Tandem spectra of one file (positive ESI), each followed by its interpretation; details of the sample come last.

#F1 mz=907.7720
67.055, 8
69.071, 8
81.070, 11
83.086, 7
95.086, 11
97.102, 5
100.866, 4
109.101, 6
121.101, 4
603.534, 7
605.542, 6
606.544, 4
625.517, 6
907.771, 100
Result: Likely formula C57H104O6 ([M+Na]+, ion C57H104NaO6+). Class: Glycerolipids. Retention time: 18.9 min.
Annotated peaks: 67.055: C5H7+; 69.071: C5H9+; 81.070: C6H9+; 83.086: C6H11+; 95.086: C7H11+; 97.102: C7H13+; 109.101: C8H13+; 121.101: C9H13+; 603.534: C37H72NaO4+; 625.517: C39H70NaO4+; 907.771: precursor

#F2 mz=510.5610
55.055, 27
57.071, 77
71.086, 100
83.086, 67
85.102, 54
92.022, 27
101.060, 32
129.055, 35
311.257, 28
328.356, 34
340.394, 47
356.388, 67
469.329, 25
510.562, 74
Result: Composition C34H72NO+; not identified further. Retention time: 19.2 min.
Annotated peaks: 55.055: C4H7+; 57.071: C4H9+; 71.086: C5H11+; 83.086: C6H11+; 85.102: C6H13+; 340.394: C23H50N+; 356.388: C23H50NO+; 510.562: precursor

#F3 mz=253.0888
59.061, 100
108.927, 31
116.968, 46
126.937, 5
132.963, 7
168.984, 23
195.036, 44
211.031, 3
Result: Unknown. Retention time: 18.9 min.

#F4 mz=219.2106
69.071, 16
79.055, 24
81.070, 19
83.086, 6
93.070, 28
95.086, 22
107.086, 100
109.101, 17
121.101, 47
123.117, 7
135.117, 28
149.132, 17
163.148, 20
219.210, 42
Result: Composition C16H27+; not identified further. Retention time: 19.1 min.
Annotated peaks: 69.071: C5H9+; 79.055: C6H7+; 81.070: C6H9+; 83.086: C6H11+; 93.070: C7H9+; 95.086: C7H11+; 107.086: C8H11+; 109.101: C8H13+; 121.101: C9H13+; 123.117: C9H15+; 135.117: C10H15+; 149.132: C11H17+; 163.148: C12H19+; 219.210: precursor

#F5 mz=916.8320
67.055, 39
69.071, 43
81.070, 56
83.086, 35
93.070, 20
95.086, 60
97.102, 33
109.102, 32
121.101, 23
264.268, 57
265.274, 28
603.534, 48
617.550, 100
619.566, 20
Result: Lipid: TG 55:3 (C58H106O6, [M+NH4]+). Only the total of carbons and double bonds is known. Retention time: 19.0 min.
Annotated peaks: 67.055: C5H7+; 69.071: C5H9+; 81.070: C6H9+; 83.086: C6H11+; 93.070: C7H9+; 95.086: C7H11+; 97.102: C7H13+; 109.102: C8H13+; 121.101: C9H13+; 264.268: C18H34N+; 619.566: C40H75O4+

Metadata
Species: Homo sapiens
Instrument: Q-Exactive MS
Study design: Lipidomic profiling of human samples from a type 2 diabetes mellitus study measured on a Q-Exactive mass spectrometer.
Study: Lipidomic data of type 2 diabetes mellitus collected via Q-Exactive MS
